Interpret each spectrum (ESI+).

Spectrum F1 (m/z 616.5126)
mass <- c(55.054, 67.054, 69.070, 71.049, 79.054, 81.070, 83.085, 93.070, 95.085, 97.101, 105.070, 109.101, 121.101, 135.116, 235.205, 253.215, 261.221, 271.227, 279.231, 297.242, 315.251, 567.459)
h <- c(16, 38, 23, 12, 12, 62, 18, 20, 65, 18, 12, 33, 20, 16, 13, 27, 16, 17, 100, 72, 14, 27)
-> Likely formula C35H66O7 ([M+NH4]+, ion C35H70NO7+). Class: Fatty Acyls. Retention time: 7.6 min.
Annotated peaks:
  567.459 C34H63O6+ loss of CH7NO
  315.251 C18H35O4+
  297.242 C18H33O3+
  279.231 C18H31O2+
  271.227 C16H31O3+
  261.221 C18H29O+
  253.215 C16H29O2+
  235.205 C16H27O+
  135.116 C10H15+
  121.101 C9H13+
  109.101 C8H13+
  105.070 C8H9+
  97.101 C7H13+
  95.085 C7H11+
  93.070 C7H9+
  83.085 C6H11+
  81.070 C6H9+
  79.054 C6H7+
  71.049 C4H7O+
  69.070 C5H9+
  67.054 C5H7+
  55.054 C4H7+

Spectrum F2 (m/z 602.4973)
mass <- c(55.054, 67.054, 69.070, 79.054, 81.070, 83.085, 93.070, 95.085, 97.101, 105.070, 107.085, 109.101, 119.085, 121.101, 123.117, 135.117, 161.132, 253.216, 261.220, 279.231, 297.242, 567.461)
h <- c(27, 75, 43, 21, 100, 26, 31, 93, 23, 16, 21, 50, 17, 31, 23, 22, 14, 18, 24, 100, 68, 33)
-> The ion is C34H68NO7+. Retention time: 7.5 min.
Annotated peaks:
  567.461 C34H63O6+ loss of H2O + NH3
  297.242 C18H33O3+
  279.231 C18H31O2+
  261.220 C18H29O+
  253.216 C16H29O2+
  161.132 C12H17+
  135.117 C10H15+
  123.117 C9H15+
  121.101 C9H13+
  119.085 C9H11+
  109.101 C8H13+
  107.085 C8H11+
  105.070 C8H9+
  97.101 C7H13+
  95.085 C7H11+
  93.070 C7H9+
  83.085 C6H11+
  81.070 C6H9+
  79.054 C6H7+
  69.070 C5H9+
  67.054 C5H7+
  55.054 C4H7+

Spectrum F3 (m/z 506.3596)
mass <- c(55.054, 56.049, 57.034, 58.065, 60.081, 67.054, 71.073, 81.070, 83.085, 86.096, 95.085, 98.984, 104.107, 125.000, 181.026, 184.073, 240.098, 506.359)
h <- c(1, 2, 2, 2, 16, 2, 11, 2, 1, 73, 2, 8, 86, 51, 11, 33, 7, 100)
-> Likely formula C26H52NO6P ([M+H]+, ion C26H53NO6P+). Class: Glycerophospholipids. Retention time: 7.5 min.
Annotated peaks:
  506.359 C26H53NO6P+ (precursor)
  240.098 C8H19NO5P+
  184.073 C5H15NO4P+
  181.026 C5H10O5P+
  125.000 C2H6O4P+
  104.107 C5H14NO+
  98.984 H4O4P+
  86.096 C5H12N+
  60.081 C3H10N+

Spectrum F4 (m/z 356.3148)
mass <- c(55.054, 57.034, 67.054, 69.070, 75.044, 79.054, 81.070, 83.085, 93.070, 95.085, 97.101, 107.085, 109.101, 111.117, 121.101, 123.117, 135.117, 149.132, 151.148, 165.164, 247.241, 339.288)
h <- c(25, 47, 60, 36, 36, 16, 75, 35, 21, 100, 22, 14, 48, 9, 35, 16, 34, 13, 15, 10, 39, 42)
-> Likely formula C21H38O3 ([M+NH4]+, ion C21H42NO3+). Retention time: 7.5 min.
Annotated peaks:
  339.288 C21H39O3+ loss of NH3
  247.241 C18H31+
  165.164 C12H21+
  151.148 C11H19+
  149.132 C11H17+
  135.117 C10H15+
  123.117 C9H15+
  121.101 C9H13+
  111.117 C8H15+
  109.101 C8H13+
  107.085 C8H11+
  97.101 C7H13+
  95.085 C7H11+
  93.070 C7H9+
  83.085 C6H11+
  81.070 C6H9+
  79.054 C6H7+
  75.044 C3H7O2+
  69.070 C5H9+
  67.054 C5H7+
  57.034 C3H5O+
  55.054 C4H7+

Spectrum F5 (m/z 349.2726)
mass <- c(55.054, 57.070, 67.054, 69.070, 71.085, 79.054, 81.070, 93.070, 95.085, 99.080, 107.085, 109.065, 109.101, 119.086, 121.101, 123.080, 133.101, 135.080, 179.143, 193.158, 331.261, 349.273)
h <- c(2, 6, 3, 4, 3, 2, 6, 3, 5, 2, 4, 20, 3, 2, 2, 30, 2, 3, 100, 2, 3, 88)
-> The ion is C22H37O3+. Class: Fatty Acyls. Retention time: 7.6 min.
Annotated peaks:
  349.273 C22H37O3+ (precursor)
  179.143 C12H19O+
  123.080 C8H11O+
  109.065 C7H9O+
  95.085 C7H11+
  81.070 C6H9+
  57.070 C4H9+

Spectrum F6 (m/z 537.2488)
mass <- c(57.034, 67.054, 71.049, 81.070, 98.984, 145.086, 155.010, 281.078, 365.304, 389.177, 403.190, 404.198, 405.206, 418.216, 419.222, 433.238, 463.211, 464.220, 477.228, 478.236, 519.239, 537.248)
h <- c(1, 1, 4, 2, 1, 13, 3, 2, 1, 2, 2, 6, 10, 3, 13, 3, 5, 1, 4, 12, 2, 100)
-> Likely formula C32H32N4O4 ([M+H]+, ion C32H33N4O4+). Class: Tetrapyrroles and derivatives. Retention time: 7.6 min.
Chance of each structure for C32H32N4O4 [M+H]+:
  CCC1=C(C)C2=CC3=NC(=CC4=NC(=CC5=NC(=CC1=N2)C(C)=C5)C(C)=C4CCC(=O)O)C(CCC(=O)O)=C3C 13%
  C=Cc1c(C)c2cc3nc(cc4[nH]c(cc5nc(cc1[nH]2)C(C)=C5CC)c(C)c4C(=O)O)C(CCC(=O)O)=C3C 9%
  CCC1=C(C)C2=CC3=NC(=CC4=NC(=CC5=NC(=CC1=N2)C(C)=C5C(=O)O)C(C)=C4CC)C(CCC(=O)O)=C3C 4%
  CC1=C(C)C2=NC1=CC1=NC(=CC3=NC(=CC4=NC(=C2)C(C)=C4C)C(C)=C3CCC(=O)O)C(CCC(=O)O)=C1C (in silico) 3%
  other 71%
Annotated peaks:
  537.248 C32H33N4O4+ (precursor)
  519.239 C32H31N4O3+ loss of H2O
  477.228 C30H29N4O2+ loss of C2H4O2
  464.220 C31H30NO3+ loss of CH3N3O
  463.211 C29H27N4O2+ loss of C3H6O2
  418.216 C30H28NO+
  145.086 C7H13O3+
  81.070 C6H9+
  71.049 C4H7O+
  67.054 C5H7+
  57.034 C3H5O+

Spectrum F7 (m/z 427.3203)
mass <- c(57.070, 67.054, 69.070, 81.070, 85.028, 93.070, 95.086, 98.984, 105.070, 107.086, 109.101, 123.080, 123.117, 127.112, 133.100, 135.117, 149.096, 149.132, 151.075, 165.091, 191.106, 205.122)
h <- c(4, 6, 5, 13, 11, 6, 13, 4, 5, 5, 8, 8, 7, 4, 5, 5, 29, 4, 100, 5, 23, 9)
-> The ion is C28H43O3+. Class: Prenol lipids. Retention time: 7.6 min.
Annotated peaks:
  205.122 C13H17O2+
  191.106 C12H15O2+
  165.091 C10H13O2+
  151.075 C9H11O2+
  149.096 C10H13O+
  135.117 C10H15+
  133.100 C10H13+
  127.112 C8H15O+
  123.117 C9H15+
  123.080 C8H11O+
  109.101 C8H13+
  107.086 C8H11+
  105.070 C8H9+
  95.086 C7H11+
  93.070 C7H9+
  85.028 C4H5O2+
  81.070 C6H9+
  69.070 C5H9+
  67.054 C5H7+
  57.070 C4H9+

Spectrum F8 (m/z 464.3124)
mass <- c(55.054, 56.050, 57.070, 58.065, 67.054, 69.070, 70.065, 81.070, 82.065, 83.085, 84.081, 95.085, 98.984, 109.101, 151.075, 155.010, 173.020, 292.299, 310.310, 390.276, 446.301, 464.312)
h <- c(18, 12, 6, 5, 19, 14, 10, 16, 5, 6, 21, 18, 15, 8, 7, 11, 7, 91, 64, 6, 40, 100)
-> C23H46NO6P, [M+H]+: LPE O-18:2 or an isomer (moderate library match). Compound class: ether lysophosphatidylethanolamine. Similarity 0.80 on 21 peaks. Retention time: 7.5 min.
Annotated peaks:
  464.312 C23H47NO6P+ (precursor)
  446.301 C23H45NO5P+ loss of H2O
  390.276 C20H41NO4P+ loss of C3H6O2
  310.310 C20H40NO+
  292.299 C20H38N+
  173.020 C3H10O6P+
  155.010 C3H8O5P+
  109.101 C8H13+
  98.984 H4O4P+
  95.085 C7H11+
  84.081 C5H10N+
  83.085 C6H11+
  82.065 C5H8N+
  81.070 C6H9+
  70.065 C4H8N+

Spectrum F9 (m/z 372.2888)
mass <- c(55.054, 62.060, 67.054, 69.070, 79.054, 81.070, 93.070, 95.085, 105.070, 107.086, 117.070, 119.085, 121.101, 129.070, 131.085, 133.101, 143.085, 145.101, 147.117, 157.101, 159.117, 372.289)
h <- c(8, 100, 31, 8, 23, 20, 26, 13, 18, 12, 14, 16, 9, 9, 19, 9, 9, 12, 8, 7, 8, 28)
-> Lipid: NAE 22:6 (C24H37NO2, [M+H]+). Retention time: 7.7 min.
Annotated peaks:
  372.289 C24H38NO2+ (precursor)
  159.117 C12H15+
  157.101 C12H13+
  147.117 C11H15+
  145.101 C11H13+
  143.085 C11H11+
  133.101 C10H13+
  131.085 C10H11+
  129.070 C10H9+
  121.101 C9H13+
  119.085 C9H11+
  117.070 C9H9+
  107.086 C8H11+
  105.070 C8H9+
  95.085 C7H11+
  93.070 C7H9+
  81.070 C6H9+
  79.054 C6H7+
  69.070 C5H9+
  67.054 C5H7+
  62.060 C2H8NO+
  55.054 C4H7+

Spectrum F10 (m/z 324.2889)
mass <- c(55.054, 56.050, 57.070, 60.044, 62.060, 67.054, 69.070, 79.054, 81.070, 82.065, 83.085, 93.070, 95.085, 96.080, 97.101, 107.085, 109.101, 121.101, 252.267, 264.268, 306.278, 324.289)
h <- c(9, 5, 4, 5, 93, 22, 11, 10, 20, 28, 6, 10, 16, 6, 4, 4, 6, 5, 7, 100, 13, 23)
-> NAE 18:2, C20H37NO2, [M+H]+; N-acylethanolamine by its class-specific fragments. Retention time: 7.7 min.
Annotated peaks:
  324.289 C20H38NO2+ (precursor)
  306.278 C20H36NO+ loss of H2O
  264.268 C18H34N+ loss of C2H4O2
  252.267 C17H34N+ loss of C3H4O2
  121.101 C9H13+
  109.101 C8H13+
  97.101 C7H13+
  96.080 C6H10N+
  95.085 C7H11+
  93.070 C7H9+
  83.085 C6H11+
  82.065 C5H8N+
  81.070 C6H9+
  79.054 C6H7+
  69.070 C5H9+
  67.054 C5H7+
  62.060 C2H8NO+
  60.044 C2H6NO+
  57.070 C4H9+
  56.050 C3H6N+
  55.054 C4H7+

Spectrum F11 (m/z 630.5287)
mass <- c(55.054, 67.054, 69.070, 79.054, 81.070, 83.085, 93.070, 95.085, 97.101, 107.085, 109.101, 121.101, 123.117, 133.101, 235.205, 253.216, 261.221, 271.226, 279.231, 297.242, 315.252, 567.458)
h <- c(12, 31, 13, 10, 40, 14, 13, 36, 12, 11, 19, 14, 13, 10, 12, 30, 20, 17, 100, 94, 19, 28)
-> Likely formula C36H68O7 ([M+NH4]+, ion C36H72NO7+). Retention time: 7.5 min.
Annotated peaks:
  315.252 C18H35O4+
  297.242 C18H33O3+
  279.231 C18H31O2+
  271.226 C16H31O3+
  261.221 C18H29O+
  253.216 C16H29O2+
  235.205 C16H27O+
  133.101 C10H13+
  123.117 C9H15+
  121.101 C9H13+
  109.101 C8H13+
  107.085 C8H11+
  97.101 C7H13+
  95.085 C7H11+
  93.070 C7H9+
  83.085 C6H11+
  81.070 C6H9+
  79.054 C6H7+
  69.070 C5H9+
  67.054 C5H7+
  55.054 C4H7+

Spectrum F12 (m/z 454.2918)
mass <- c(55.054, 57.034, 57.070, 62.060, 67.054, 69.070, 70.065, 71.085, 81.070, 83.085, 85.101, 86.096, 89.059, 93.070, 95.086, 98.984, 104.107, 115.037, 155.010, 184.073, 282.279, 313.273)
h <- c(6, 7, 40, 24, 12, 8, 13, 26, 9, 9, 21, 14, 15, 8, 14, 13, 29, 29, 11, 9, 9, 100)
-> The ion is C21H45NO7P+. Class: Glycerophospholipids. Retention time: 7.6 min.
Annotated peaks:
  313.273 C19H37O3+
  282.279 C18H36NO+
  184.073 C5H15NO4P+
  155.010 C3H8O5P+
  104.107 C5H14NO+
  98.984 H4O4P+
  95.086 C7H11+
  93.070 C7H9+
  89.059 C4H9O2+
  86.096 C5H12N+
  85.101 C6H13+
  83.085 C6H11+
  81.070 C6H9+
  71.085 C5H11+
  70.065 C4H8N+
  69.070 C5H9+
  67.054 C5H7+
  62.060 C2H8NO+
  57.070 C4H9+
  57.034 C3H5O+
  55.054 C4H7+

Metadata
Organism: Mus musculus
Acquired on: Q Exactive
Extract: 70% methanol
Material: feces
Genotype: heterozygous Baat knockout
Title: BAAT knockout mouse metabolome
Tags: Mouse, bile acid, BAAT
